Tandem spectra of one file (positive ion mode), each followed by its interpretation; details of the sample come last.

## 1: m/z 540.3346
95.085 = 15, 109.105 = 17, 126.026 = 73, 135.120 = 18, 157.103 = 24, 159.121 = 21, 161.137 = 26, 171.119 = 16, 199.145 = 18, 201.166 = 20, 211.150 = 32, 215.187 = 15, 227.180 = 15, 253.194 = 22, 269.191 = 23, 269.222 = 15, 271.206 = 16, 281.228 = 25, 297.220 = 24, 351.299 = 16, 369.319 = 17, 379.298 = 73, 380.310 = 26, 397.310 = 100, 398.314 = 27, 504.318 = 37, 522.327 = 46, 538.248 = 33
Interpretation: Ion formula C29H50NO6S+; adduct and structure open. Estimated probability 0.99. Eluted at 5.1 min.

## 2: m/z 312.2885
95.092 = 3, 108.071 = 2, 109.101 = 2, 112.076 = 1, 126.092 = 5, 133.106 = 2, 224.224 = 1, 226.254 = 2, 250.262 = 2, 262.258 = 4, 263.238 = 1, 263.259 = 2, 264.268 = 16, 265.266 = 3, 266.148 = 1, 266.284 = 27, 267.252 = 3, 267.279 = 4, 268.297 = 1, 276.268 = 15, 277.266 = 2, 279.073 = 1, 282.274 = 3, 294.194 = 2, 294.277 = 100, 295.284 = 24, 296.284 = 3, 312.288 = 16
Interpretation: Ion formula C19H38NO2+; adduct and structure open. Estimated probability 1.00. Eluted at 5.2 min.

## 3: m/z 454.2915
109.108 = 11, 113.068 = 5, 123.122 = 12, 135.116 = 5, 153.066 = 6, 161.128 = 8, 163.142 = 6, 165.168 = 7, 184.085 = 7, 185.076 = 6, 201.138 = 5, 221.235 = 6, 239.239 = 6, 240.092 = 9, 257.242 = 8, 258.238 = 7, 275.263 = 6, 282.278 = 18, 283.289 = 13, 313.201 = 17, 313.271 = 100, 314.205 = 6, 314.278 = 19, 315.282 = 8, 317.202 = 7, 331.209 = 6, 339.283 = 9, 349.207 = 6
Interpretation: Peaks explained: 313.271 C19H37O3+, 282.278 C18H36NO+, 239.239 C16H31O+, 135.116 C10H15+. Fragments are those of a lysophosphatidylethanolamine. Mass fits LPE 16:0, C21H44NO7P, as [M+H]+. Eluted at 5.8 min.

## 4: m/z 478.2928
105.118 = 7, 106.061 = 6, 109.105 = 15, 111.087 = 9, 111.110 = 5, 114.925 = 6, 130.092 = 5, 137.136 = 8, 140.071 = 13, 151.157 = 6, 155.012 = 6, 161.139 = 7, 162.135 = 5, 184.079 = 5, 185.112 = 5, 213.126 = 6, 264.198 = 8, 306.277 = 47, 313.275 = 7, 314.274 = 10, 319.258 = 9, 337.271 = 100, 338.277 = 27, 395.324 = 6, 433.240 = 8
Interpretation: Fragment formulas: 337.271 C21H37O3+, 306.277 C20H36NO+, 140.071 C7H10NO2+. Ion formula C23H45NO7P+; adduct and structure open. Likely class: Glycerophospholipids. Estimated probability 0.95. Eluted at 5.7 min.

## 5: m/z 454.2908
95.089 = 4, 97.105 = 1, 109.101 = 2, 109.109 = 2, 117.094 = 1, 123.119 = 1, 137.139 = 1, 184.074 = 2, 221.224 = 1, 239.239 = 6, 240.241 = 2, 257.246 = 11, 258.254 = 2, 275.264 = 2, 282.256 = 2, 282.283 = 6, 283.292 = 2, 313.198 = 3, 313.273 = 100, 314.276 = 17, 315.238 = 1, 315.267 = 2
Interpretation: Lipid: LPE 16:0 (C21H44NO7P, [M+H]+). Eluted at 5.7 min.

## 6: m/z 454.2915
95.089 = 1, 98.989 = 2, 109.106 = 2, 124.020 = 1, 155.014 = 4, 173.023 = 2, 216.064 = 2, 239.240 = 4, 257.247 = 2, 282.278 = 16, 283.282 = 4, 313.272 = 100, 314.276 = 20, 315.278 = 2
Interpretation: Level 3: LPE 16:0 | C21H44NO7P | [M+H]+. Branching and the place of the chain on the backbone are not determined. Eluted at 5.8 min.

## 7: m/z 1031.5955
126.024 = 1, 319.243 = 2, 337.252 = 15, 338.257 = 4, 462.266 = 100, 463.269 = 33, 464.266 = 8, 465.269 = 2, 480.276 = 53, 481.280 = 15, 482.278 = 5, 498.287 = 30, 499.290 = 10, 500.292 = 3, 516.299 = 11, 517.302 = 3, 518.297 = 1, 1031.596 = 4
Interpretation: Ion formula C52H91N2O14S2+; adduct and structure open. Estimated probability 1.00. Eluted at 4.3 min.
Ranked candidates for C26H45NO7S [2M+H]+: 0.30 Taurocholic acid, CC(CCC(=O)NCCS(=O)(=O)O)C1CCC2C3C(O)CC4CC(O)CCC4(C)C3CC(O)C12C | 0.03 CC1CC(O)CC2CC(O)C3C(CC(O)C4(C)C(C(C)CCC(=O)NCCS(=O)(=O)O)CCC34)C12 | 0.67 something else

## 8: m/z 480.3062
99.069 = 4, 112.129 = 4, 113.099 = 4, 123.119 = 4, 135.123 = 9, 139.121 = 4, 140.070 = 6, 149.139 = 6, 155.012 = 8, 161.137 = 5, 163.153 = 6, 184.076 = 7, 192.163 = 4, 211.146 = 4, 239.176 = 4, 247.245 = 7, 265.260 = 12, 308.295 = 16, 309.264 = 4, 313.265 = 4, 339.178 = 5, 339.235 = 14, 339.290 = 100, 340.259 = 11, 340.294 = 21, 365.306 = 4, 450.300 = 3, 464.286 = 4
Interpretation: Fragments: 340.259 C16H39NO4P+, 339.290 C21H39O3+, 308.295 C20H38NO+, 247.245 C18H31+, 140.070 C7H10NO2+. Ion formula C23H47NO7P+; adduct and structure open. Estimated probability 0.99. Eluted at 5.9 min.

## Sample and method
Source given for the study: animalia
MS platform: maXis
Preparation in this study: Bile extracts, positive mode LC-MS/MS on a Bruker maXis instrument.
This injection: method: positive mode LC-MS/MS, maXis; material: bile
Study: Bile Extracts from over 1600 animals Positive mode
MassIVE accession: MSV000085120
